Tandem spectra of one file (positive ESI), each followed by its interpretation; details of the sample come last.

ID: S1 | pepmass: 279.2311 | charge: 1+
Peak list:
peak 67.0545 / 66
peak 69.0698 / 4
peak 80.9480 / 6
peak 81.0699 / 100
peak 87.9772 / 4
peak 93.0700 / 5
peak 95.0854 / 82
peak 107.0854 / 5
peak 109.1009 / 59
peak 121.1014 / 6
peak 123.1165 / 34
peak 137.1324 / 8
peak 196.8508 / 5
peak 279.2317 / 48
The ion is C18H31O2+. Likely class: Fatty Acyls. RT = 446 s.
Peak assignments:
- 279.2317 C18H31O2+ precursor
- 137.1324 C10H17+
- 123.1165 C9H15+
- 121.1014 C9H13+
- 109.1009 C8H13+
- 107.0854 C8H11+
- 95.0854 C7H11+
- 93.0700 C7H9+
- 81.0699 C6H9+
- 69.0698 C5H9+
- 67.0545 C5H7+

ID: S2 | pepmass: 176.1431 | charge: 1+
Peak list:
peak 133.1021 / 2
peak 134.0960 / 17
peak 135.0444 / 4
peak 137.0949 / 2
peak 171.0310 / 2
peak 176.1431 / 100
The ion is C12H18N+. RT = 453 s.
Peak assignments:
- 176.1431 C12H18N+ precursor
- 134.0960 C9H12N+

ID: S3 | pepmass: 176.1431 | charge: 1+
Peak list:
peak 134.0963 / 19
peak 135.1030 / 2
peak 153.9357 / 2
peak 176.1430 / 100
The ion is C12H18N+. RT = 467 s.
Peak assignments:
- 176.1430 C12H18N+ precursor
- 134.0963 C9H12N+

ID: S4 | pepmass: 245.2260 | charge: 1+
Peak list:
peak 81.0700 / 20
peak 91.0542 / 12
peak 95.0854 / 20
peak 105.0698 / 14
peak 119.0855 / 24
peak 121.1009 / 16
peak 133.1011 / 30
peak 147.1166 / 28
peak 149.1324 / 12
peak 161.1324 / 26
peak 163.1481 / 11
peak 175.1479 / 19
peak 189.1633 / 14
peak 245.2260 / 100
The ion is C18H29+. RT = 471 s.
Peak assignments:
- 245.2260 C18H29+ precursor
- 189.1633 C14H21+
- 175.1479 C13H19+
- 163.1481 C12H19+
- 161.1324 C12H17+
- 149.1324 C11H17+
- 147.1166 C11H15+
- 133.1011 C10H13+
- 121.1009 C9H13+
- 119.0855 C9H11+
- 105.0698 C8H9+
- 95.0854 C7H11+
- 91.0542 C7H7+
- 81.0700 C6H9+

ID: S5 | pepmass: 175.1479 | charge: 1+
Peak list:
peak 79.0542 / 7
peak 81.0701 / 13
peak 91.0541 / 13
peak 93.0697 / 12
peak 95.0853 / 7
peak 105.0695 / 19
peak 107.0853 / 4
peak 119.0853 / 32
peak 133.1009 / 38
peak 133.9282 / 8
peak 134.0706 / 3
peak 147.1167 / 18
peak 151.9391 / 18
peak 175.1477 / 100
The ion is C13H19+. Co-elutes with S4, which gives this ion as a fragment: possibly formed in the source. RT = 473 s.
Peak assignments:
- 175.1477 C13H19+ precursor
- 147.1167 C11H15+
- 133.1009 C10H13+
- 119.0853 C9H11+
- 107.0853 C8H11+
- 105.0695 C8H9+
- 95.0853 C7H11+
- 93.0697 C7H9+
- 91.0541 C7H7+
- 81.0701 C6H9+
- 79.0542 C6H7+

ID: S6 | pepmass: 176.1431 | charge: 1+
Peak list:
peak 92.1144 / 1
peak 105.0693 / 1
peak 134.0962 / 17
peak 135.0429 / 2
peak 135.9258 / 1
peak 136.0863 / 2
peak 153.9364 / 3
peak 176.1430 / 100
The ion is C12H18N+. RT = 487 s.
Peak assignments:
- 176.1430 C12H18N+ precursor
- 134.0962 C9H12N+
- 105.0693 C8H9+

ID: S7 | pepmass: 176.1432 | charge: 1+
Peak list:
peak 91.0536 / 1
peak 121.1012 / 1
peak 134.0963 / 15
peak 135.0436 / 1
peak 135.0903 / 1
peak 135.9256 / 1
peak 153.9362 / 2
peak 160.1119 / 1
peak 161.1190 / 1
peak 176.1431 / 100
The ion is C12H18N+. RT = 499 s.
Peak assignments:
- 176.1431 C12H18N+ precursor
- 160.1119 C11H14N+
- 134.0963 C9H12N+
- 121.1012 C9H13+
- 91.0536 C7H7+

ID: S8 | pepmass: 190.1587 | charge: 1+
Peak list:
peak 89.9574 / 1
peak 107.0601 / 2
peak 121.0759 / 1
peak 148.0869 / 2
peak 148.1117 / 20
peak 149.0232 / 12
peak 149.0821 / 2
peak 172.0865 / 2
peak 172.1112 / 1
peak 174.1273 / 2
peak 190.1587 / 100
The ion is C13H20N+. RT = 508 s.
Candidates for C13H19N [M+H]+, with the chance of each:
- 3,3-dimethyl-6-propan-2-yl-1,2-dihydroindole, CC(C)c1ccc2c(c1)NCC2(C)C (0.04)
- 2-methyl-8-propan-2-yl-1,2,3,4-tetrahydroquinoline, CC1CCc2cccc(C(C)C)c2N1 (0.04)
- 3,3-dimethyl-7-propan-2-yl-1,2-dihydroindole, CC(C)c1cccc2c1NCC2(C)C (0.04)
- none of these (0.88)
Peak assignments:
- 190.1587 C13H20N+ precursor
- 174.1273 C12H16N+
- 148.1117 C10H14N+

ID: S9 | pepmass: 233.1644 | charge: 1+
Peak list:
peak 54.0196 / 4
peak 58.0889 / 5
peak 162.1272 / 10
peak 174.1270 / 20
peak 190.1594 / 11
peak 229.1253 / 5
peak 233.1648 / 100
The ion is C14H21N2O+. RT = 522 s.
Peak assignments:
- 233.1648 C14H21N2O+ precursor
- 190.1594 C13H20N+
- 174.1270 C12H16N+
- 162.1272 C11H16N+

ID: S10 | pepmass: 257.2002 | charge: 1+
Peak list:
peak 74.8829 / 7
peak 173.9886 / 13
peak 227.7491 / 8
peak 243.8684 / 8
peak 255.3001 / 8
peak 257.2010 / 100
No annotation. RT = 523 s

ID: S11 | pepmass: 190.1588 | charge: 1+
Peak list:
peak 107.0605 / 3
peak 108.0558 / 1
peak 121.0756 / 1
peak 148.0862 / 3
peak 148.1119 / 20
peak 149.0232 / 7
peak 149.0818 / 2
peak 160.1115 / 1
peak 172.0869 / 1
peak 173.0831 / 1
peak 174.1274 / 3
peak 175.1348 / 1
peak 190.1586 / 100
The ion is C13H20N+. RT = 529 s.
Candidates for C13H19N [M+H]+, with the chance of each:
- 3,3-dimethyl-6-propan-2-yl-1,2-dihydroindole, CC(C)c1ccc2c(c1)NCC2(C)C (0.04)
- 2-methyl-8-propan-2-yl-1,2,3,4-tetrahydroquinoline, CC1CCc2cccc(C(C)C)c2N1 (0.04)
- 3,3-dimethyl-7-propan-2-yl-1,2-dihydroindole, CC(C)c1cccc2c1NCC2(C)C (0.04)
- none of these (0.88)
Peak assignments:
- 190.1586 C13H20N+ precursor
- 174.1274 C12H16N+
- 160.1115 C11H14N+
- 148.1119 C10H14N+

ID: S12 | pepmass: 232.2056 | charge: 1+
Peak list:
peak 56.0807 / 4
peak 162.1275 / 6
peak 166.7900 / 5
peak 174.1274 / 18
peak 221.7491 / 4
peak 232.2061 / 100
The ion is C16H26N+. RT = 533 s.
Peak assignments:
- 232.2061 C16H26N+ precursor
- 174.1274 C12H16N+
- 162.1275 C11H16N+

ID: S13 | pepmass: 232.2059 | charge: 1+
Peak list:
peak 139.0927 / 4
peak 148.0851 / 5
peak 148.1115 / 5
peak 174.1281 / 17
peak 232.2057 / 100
The ion is C16H26N+. RT = 544 s.
Peak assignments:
- 232.2057 C16H26N+ precursor
- 174.1281 C12H16N+
- 148.1115 C10H14N+

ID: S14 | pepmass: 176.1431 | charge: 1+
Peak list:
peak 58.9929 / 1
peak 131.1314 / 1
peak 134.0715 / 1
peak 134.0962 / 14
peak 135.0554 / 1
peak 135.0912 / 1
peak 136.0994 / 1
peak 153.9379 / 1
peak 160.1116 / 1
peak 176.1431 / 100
The ion is C12H18N+. RT = 556 s.
Peak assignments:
- 176.1431 C12H18N+ precursor
- 160.1116 C11H14N+
- 134.0962 C9H12N+

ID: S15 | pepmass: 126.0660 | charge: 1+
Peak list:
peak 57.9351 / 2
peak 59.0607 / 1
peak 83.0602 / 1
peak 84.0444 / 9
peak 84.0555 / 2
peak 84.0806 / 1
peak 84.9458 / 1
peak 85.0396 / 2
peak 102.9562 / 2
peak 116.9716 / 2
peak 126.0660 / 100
Ion C5H8N3O+, likely [M+H]+ of C5H7N3O; structure open. RT = 569 s.
Candidates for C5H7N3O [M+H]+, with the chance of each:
- 2-amino-4-hydroxy-6-methylpyrimidine, Cc1cc(O)nc(N)n1 (0.48)
- none of these (0.52)
Peak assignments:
- 126.0660 C5H8N3O+ precursor
- 85.0396 C3H5N2O+
- 84.0555 C3H6N3+
- 84.0444 C4H6NO+
- 83.0602 C4H7N2+
- 59.0607 C2H7N2+

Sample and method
Organism: Rattus
Instrument: Q Exactive
Preparation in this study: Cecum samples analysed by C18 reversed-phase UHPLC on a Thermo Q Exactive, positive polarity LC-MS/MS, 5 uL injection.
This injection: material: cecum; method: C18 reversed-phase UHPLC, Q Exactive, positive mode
Data set: SEED - Rat Cecum
Accession: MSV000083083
